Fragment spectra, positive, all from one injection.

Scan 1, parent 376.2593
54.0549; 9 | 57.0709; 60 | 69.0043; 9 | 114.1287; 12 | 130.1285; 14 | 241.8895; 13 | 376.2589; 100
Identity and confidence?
Unknown. Collision energy 27.5.

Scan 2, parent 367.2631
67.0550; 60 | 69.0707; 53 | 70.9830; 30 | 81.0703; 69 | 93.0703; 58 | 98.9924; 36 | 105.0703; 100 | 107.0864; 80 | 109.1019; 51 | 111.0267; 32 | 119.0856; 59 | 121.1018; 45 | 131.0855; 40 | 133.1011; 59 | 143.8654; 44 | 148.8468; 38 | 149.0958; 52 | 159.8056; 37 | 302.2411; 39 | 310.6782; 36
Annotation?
Composition C25H35O2+; not identified further. Collision energy 27.5.
Fragment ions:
67.0550 C5H7+
69.0707 C5H9+
81.0703 C6H9+
93.0703 C7H9+
105.0703 C8H9+
107.0864 C8H11+
109.1019 C8H13+
119.0856 C9H11+
121.1018 C9H13+
131.0855 C10H11+
133.1011 C10H13+
149.0958 C10H13O+

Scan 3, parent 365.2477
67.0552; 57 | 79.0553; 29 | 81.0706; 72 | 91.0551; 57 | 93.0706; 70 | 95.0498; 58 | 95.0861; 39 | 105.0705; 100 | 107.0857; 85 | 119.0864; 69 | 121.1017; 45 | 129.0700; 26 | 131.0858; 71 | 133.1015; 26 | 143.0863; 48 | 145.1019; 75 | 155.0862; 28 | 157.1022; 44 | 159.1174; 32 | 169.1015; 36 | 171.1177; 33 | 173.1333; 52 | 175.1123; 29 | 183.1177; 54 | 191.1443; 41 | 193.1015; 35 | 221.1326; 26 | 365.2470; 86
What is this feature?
Formula only (level 4): ion C25H33O2+; adduct uncertain. Collision energy 27.5.
Fragment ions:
67.0552 C5H7+
79.0553 C6H7+
81.0706 C6H9+
91.0551 C7H7+
93.0706 C7H9+
95.0498 C6H7O+
95.0861 C7H11+
105.0705 C8H9+
107.0857 C8H11+
119.0864 C9H11+
121.1017 C9H13+
129.0700 C10H9+
131.0858 C10H11+
133.1015 C10H13+
143.0863 C11H11+
145.1019 C11H13+
155.0862 C12H11+
157.1022 C12H13+
159.1174 C12H15+
169.1015 C13H13+
171.1177 C13H15+
173.1333 C13H17+
175.1123 C12H15O+
183.1177 C14H15+
191.1443 C13H19O+
193.1015 C15H13+
221.1326 C17H17+
365.2470 C25H33O2+ precursor

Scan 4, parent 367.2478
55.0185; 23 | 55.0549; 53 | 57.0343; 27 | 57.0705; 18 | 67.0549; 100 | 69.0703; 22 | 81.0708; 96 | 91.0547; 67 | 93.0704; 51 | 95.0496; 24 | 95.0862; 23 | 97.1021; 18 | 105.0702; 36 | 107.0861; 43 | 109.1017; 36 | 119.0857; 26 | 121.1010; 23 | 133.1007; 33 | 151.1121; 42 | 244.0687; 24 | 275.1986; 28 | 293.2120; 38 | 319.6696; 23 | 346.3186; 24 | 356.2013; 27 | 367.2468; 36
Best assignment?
Composition C21H35O5+; not identified further. Collision energy 27.5.
Fragment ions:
55.0185 C3H3O+
55.0549 C4H7+
57.0343 C3H5O+
57.0705 C4H9+
67.0549 C5H7+
69.0703 C5H9+
81.0708 C6H9+
91.0547 C7H7+
93.0704 C7H9+
95.0496 C6H7O+
95.0862 C7H11+
97.1021 C7H13+
105.0702 C8H9+
107.0861 C8H11+
109.1017 C8H13+
119.0857 C9H11+
121.1010 C9H13+
133.1007 C10H13+
151.1121 C10H15O+
293.2120 C18H29O3+
367.2468 C21H35O5+ precursor

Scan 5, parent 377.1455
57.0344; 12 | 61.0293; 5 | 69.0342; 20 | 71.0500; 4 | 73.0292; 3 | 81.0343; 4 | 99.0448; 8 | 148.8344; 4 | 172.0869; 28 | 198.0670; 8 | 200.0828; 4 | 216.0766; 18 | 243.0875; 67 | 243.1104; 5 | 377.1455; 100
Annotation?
C17H20N4O6, seen as [M+H]+. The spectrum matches Riboflavin, Cc1cc2nc3c(=O)[nH]c(=O)nc-3n(CC(O)C(O)C(O)CO)c2cc1C (MSI level 2). (Organoheterocyclic compounds / Pteridines and derivatives). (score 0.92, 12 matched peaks). Collision energy 27.5.
Fragment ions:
57.0344 C3H5O+
61.0293 C2H5O2+
69.0342 C4H5O+
71.0500 C4H7O+
73.0292 C3H5O2+
81.0343 C5H5O+
99.0448 C5H7O2+
172.0869 C10H10N3+
198.0670 C11H8N3O+
200.0828 C11H10N3O+
216.0766 C11H10N3O2+
377.1455 C17H21N4O6+ precursor

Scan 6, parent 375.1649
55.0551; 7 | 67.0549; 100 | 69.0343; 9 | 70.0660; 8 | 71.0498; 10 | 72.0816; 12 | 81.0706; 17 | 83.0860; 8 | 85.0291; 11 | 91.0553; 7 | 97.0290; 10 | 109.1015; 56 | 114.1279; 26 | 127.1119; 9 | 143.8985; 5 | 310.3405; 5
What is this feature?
Composition C17H27O9+; not identified further. Collision energy 27.5.
Fragment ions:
55.0551 C4H7+
67.0549 C5H7+
69.0343 C4H5O+
71.0498 C4H7O+
81.0706 C6H9+
83.0860 C6H11+
85.0291 C4H5O2+
91.0553 C7H7+
97.0290 C5H5O2+
109.1015 C8H13+
127.1119 C8H15O+

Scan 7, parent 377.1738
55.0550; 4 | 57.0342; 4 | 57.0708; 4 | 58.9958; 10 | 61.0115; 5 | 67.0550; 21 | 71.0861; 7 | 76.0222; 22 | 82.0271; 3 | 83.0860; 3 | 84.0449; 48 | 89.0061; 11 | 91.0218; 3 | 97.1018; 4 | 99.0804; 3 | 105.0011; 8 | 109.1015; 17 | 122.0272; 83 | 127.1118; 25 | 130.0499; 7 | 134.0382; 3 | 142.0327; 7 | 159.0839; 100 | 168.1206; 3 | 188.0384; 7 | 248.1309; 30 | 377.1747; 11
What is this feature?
Likely formula C16H28N2O6S ([M+H]+, ion C16H29N2O6S+). Class: Carboxylic acids and derivatives. Collision energy 27.5.
Ranked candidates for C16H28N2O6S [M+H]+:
CCCCCC(=O)CCSCC(NC(=O)CCC(N)C(=O)O)C(=O)O (in silico), p=22%
something else, p=78%
Fragment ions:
57.0342 C3H5O+
58.9958 C2H3S+
61.0115 C2H5S+
67.0550 C5H7+
71.0861 C5H11+
76.0222 C2H6NS+
84.0449 C4H6NO+
89.0061 C3H5OS+
97.1018 C7H13+
105.0011 C3H5O2S+
109.1015 C8H13+
122.0272 C3H8NO2S+
127.1118 C8H15O+
130.0499 C5H8NO3+
142.0327 C6H8NOS+
159.0839 C8H15OS+
188.0384 C7H10NO3S+
377.1747 C16H29N2O6S+ precursor

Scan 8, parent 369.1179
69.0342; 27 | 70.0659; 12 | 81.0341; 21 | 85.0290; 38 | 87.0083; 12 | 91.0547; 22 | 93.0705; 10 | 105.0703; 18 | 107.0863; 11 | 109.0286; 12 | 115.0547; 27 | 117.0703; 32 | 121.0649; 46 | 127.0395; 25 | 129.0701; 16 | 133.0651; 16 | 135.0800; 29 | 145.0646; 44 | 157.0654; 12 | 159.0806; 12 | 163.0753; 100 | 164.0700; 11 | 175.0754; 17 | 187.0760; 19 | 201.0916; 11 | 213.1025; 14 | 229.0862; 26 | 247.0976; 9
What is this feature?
Best formula C17H20O9 as [M+H]+; not identified further. Collision energy 27.5.
Fragment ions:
69.0342 C4H5O+
81.0341 C5H5O+
85.0290 C4H5O2+
87.0083 C3H3O3+
91.0547 C7H7+
93.0705 C7H9+
105.0703 C8H9+
107.0863 C8H11+
109.0286 C6H5O2+
115.0547 C9H7+
117.0703 C9H9+
121.0649 C8H9O+
127.0395 C6H7O3+
129.0701 C10H9+
133.0651 C9H9O+
135.0800 C9H11O+
145.0646 C10H9O+
157.0654 C11H9O+
159.0806 C11H11O+
163.0753 C10H11O2+
175.0754 C11H11O2+
187.0760 C12H11O2+
201.0916 C13H13O2+
229.0862 C14H13O3+
247.0976 C14H15O4+

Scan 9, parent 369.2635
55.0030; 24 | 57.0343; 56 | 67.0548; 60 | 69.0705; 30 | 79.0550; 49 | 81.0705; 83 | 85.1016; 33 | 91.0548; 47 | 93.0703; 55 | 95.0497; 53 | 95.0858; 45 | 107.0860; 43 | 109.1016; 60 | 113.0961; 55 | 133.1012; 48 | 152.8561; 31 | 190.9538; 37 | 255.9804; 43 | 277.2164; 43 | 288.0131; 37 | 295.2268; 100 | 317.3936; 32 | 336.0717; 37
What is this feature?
Composition C21H37O5+; not identified further. Collision energy 27.5.
Fragment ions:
57.0343 C3H5O+
67.0548 C5H7+
69.0705 C5H9+
79.0550 C6H7+
81.0705 C6H9+
85.1016 C6H13+
91.0548 C7H7+
93.0703 C7H9+
95.0497 C6H7O+
95.0858 C7H11+
107.0860 C8H11+
109.1016 C8H13+
113.0961 C7H13O+
133.1012 C10H13+
277.2164 C18H29O2+
295.2268 C18H31O3+

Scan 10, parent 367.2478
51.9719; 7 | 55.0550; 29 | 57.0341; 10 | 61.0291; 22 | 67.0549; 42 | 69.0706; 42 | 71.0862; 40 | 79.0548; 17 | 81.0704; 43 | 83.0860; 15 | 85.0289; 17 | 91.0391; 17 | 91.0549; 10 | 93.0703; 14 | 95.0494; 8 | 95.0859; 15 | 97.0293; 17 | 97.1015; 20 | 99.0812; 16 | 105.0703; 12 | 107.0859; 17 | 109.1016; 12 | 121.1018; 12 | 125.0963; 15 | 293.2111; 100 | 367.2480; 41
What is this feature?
Composition C21H35O5+; not identified further. Collision energy 27.5.
Fragment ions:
55.0550 C4H7+
57.0341 C3H5O+
61.0291 C2H5O2+
67.0549 C5H7+
69.0706 C5H9+
71.0862 C5H11+
79.0548 C6H7+
81.0704 C6H9+
83.0860 C6H11+
85.0289 C4H5O2+
91.0391 C3H7O3+
91.0549 C7H7+
93.0703 C7H9+
95.0494 C6H7O+
95.0859 C7H11+
97.0293 C5H5O2+
97.1015 C7H13+
99.0812 C6H11O+
105.0703 C8H9+
107.0859 C8H11+
109.1016 C8H13+
121.1018 C9H13+
125.0963 C8H13O+
293.2111 C18H29O3+
367.2480 C21H35O5+ precursor

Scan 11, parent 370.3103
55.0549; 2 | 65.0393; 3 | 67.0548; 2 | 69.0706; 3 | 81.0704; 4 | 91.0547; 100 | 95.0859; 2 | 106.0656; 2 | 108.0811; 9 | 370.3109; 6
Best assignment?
Composition C25H40NO+; not identified further. Class: Fatty Acyls. Collision energy 27.5.
Fragment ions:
81.0704 C6H9+
91.0547 C7H7+
108.0811 C7H10N+
370.3109 C25H40NO+ precursor

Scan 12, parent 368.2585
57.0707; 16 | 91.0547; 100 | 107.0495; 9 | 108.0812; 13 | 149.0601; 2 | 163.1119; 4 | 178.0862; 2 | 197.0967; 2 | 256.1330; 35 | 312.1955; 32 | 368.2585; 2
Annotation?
Likely formula C24H33NO2 ([M+H]+, ion C24H34NO2+). Class: Benzene and substituted derivatives. Collision energy 27.5.
Ranked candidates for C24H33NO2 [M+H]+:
N-benzyl-3-(3,5-ditert-butyl-4-hydroxyphenyl)propanamide, CC(C)(C)c1cc(CCC(=O)NCc2ccccc2)cc(C(C)(C)C)c1O, p=48%
something else, p=52%
Fragment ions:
57.0707 C4H9+
91.0547 C7H7+
107.0495 C7H7O+
108.0812 C7H10N+
163.1119 C11H15O+
256.1330 C16H18NO2+
312.1955 C20H26NO2+
368.2585 C24H34NO2+ precursor

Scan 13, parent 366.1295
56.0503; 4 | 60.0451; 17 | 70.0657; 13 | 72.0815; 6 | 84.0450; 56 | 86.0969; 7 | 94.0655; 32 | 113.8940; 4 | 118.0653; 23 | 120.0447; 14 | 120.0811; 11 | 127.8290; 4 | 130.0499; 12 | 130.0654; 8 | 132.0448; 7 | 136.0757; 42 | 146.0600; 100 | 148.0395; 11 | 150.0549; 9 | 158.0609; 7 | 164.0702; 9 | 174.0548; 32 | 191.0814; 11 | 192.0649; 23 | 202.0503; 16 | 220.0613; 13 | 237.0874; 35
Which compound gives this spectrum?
Likely formula C16H19N3O7 ([M+H]+, ion C16H20N3O7+). Class: Carboxylic acids and derivatives. Collision energy 27.5.
Ranked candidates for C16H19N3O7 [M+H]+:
NC(CCC(=O)NC(CC(=O)c1ccccc1NC=O)C(=O)O)C(=O)O (in silico), p=15%
something else, p=85%
Fragment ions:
60.0451 C2H6NO+
70.0657 C4H8N+
72.0815 C4H10N+
84.0450 C4H6NO+
86.0969 C5H12N+
94.0655 C6H8N+
118.0653 C8H8N+
120.0447 C7H6NO+
120.0811 C8H10N+
130.0499 C5H8NO3+
130.0654 C9H8N+
132.0448 C8H6NO+
136.0757 C8H10NO+
146.0600 C9H8NO+
148.0395 C8H6NO2+
150.0549 C8H8NO2+
158.0609 C10H8NO+
164.0702 C9H10NO2+
174.0548 C10H8NO2+
191.0814 C10H11N2O2+
192.0649 C10H10NO3+
202.0503 C11H8NO3+
220.0613 C11H10NO4+
237.0874 C11H13N2O4+

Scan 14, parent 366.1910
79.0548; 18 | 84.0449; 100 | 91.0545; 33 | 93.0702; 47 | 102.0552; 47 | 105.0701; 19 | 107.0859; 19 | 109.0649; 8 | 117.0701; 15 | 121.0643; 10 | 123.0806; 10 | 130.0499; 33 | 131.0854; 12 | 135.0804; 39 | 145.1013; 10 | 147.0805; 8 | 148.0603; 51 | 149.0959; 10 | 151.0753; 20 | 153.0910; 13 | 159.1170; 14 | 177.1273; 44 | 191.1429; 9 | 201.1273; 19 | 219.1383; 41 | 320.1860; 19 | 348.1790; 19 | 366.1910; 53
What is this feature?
Composition C19H28NO6+; not identified further. Class: Carboxylic acids and derivatives. Collision energy 27.5.
Fragment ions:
79.0548 C6H7+
84.0449 C4H6NO+
91.0545 C7H7+
93.0702 C7H9+
102.0552 C4H8NO2+
105.0701 C8H9+
107.0859 C8H11+
109.0649 C7H9O+
117.0701 C9H9+
121.0643 C8H9O+
123.0806 C8H11O+
130.0499 C5H8NO3+
131.0854 C10H11+
135.0804 C9H11O+
145.1013 C11H13+
147.0805 C10H11O+
148.0603 C5H10NO4+
149.0959 C10H13O+
151.0753 C9H11O2+
153.0910 C9H13O2+
159.1170 C12H15+
177.1273 C12H17O+
191.1429 C13H19O+
201.1273 C14H17O+
219.1383 C14H19O2+
320.1860 C18H26NO4+
366.1910 C19H28NO6+ precursor

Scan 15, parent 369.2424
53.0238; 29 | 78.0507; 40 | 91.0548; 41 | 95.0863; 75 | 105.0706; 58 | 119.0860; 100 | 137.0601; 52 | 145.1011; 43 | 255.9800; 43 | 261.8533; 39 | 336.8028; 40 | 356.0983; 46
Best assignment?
Composition C24H33O3+; not identified further. Collision energy 27.5.
Fragment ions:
91.0548 C7H7+
95.0863 C7H11+
105.0706 C8H9+
119.0860 C9H11+
137.0601 C8H9O2+
145.1011 C11H13+

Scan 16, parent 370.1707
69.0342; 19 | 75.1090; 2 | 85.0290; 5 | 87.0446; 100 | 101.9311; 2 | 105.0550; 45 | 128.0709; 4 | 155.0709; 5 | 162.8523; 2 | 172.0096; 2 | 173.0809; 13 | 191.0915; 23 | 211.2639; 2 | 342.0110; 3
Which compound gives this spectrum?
Likely formula C14H24O10 ([M+NH4]+, ion C14H28NO10+). Class: Fatty Acyls. Collision energy 27.5.
Fragment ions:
69.0342 C4H5O+
85.0290 C4H5O2+
87.0446 C4H7O2+
105.0550 C4H9O3+
155.0709 C8H11O3+
173.0809 C8H13O4+
191.0915 C8H15O5+

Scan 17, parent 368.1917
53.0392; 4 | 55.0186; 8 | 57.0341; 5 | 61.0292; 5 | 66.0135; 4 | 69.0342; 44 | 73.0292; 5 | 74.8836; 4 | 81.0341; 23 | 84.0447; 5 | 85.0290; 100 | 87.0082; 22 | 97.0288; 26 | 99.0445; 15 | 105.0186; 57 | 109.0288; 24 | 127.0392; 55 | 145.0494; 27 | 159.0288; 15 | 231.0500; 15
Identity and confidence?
Likely formula C15H26O9 ([M+NH4]+, ion C15H30NO9+). Class: Fatty Acyls. Collision energy 27.5.
Ranked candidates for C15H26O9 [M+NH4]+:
CCCCCCOC1OC(COC(=O)CC(=O)O)C(O)C(O)C1O (in silico), p=18%
something else, p=82%
Fragment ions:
55.0186 C3H3O+
57.0341 C3H5O+
61.0292 C2H5O2+
69.0342 C4H5O+
73.0292 C3H5O2+
81.0341 C5H5O+
85.0290 C4H5O2+
87.0082 C3H3O3+
97.0288 C5H5O2+
99.0445 C5H7O2+
105.0186 C3H5O4+
109.0288 C6H5O2+
127.0392 C6H7O3+
145.0494 C6H9O4+
159.0288 C6H7O5+

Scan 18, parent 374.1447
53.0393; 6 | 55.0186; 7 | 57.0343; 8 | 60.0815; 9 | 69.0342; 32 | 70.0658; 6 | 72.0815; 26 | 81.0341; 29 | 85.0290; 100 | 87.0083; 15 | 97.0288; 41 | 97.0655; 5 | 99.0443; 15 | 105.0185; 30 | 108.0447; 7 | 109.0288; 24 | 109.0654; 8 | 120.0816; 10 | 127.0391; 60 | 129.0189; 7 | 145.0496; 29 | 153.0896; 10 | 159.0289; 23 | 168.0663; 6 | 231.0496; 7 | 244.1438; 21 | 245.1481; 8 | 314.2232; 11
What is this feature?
Composition C16H24NO9+; not identified further. Collision energy 27.5.
Fragment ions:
53.0393 C4H5+
55.0186 C3H3O+
57.0343 C3H5O+
69.0342 C4H5O+
81.0341 C5H5O+
85.0290 C4H5O2+
87.0083 C3H3O3+
97.0288 C5H5O2+
97.0655 C6H9O+
99.0443 C5H7O2+
105.0185 C3H5O4+
109.0288 C6H5O2+
109.0654 C7H9O+
127.0391 C6H7O3+
129.0189 C5H5O4+
145.0496 C6H9O4+
159.0289 C6H7O5+
168.0663 C8H10NO3+
231.0496 C9H11O7+

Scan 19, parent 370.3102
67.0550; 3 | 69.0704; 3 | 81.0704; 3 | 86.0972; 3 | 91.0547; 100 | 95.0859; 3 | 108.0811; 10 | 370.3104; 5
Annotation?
Composition C25H40NO+; not identified further. Collision energy 27.5.
Fragment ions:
91.0547 C7H7+
108.0811 C7H10N+
370.3104 C25H40NO+ precursor

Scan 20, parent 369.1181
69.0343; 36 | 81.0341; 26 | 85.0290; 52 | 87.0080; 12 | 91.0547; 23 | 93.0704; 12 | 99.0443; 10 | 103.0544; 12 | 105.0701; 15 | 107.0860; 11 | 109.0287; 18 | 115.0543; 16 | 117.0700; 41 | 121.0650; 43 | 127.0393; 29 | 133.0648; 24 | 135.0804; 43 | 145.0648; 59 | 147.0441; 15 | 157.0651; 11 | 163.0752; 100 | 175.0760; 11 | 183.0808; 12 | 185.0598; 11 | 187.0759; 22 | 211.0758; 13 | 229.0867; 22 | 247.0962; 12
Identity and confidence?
Composition C17H21O9+; not identified further. Collision energy 27.5.
Ranked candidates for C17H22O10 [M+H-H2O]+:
O=C(O)CC(=O)OCC1OC(OCCc2ccc(O)cc2)C(O)C(O)C1O, p=12%
something else, p=88%
Fragment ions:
69.0343 C4H5O+
81.0341 C5H5O+
85.0290 C4H5O2+
87.0080 C3H3O3+
91.0547 C7H7+
93.0704 C7H9+
99.0443 C5H7O2+
103.0544 C8H7+
105.0701 C8H9+
107.0860 C8H11+
109.0287 C6H5O2+
115.0543 C9H7+
117.0700 C9H9+
121.0650 C8H9O+
127.0393 C6H7O3+
133.0648 C9H9O+
135.0804 C9H11O+
145.0648 C10H9O+
147.0441 C9H7O2+
157.0651 C11H9O+
163.0752 C10H11O2+
175.0760 C11H11O2+
183.0808 C13H11O+
185.0598 C12H9O2+
187.0759 C12H11O2+
211.0758 C14H11O2+
229.0867 C14H13O3+
247.0962 C14H15O4+

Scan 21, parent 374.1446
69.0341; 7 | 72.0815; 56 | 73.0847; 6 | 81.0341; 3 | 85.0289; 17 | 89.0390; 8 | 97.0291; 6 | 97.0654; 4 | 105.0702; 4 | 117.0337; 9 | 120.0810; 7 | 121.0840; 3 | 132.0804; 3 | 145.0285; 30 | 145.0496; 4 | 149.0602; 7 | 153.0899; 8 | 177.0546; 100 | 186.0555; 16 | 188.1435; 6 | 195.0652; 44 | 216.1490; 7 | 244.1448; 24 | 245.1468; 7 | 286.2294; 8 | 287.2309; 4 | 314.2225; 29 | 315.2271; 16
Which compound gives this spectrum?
Composition C16H24NO9+; not identified further. Collision energy 27.5.
Fragment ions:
69.0341 C4H5O+
85.0289 C4H5O2+
89.0390 C7H5+
97.0291 C5H5O2+
97.0654 C6H9O+
105.0702 C8H9+
117.0337 C8H5O+
145.0285 C9H5O2+
145.0496 C6H9O4+
149.0602 C9H9O2+
177.0546 C10H9O3+
186.0555 C11H8NO2+
188.1435 C13H18N+
195.0652 C10H11O4+

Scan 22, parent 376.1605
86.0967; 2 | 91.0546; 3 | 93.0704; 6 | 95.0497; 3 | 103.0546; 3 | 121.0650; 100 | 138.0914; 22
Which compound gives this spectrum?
Best ion formula, uncertain: C16H26NO9+. Collision energy 27.5.
Fragment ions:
93.0704 C7H9+
121.0650 C8H9O+
138.0914 C8H12NO+

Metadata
Organism listed for the study: Physcomitrium patens
Mass spectrometer: Q Exactive
Study: Reference metabolome of Physcomitrium patens, several tissues, redundant spectra removed
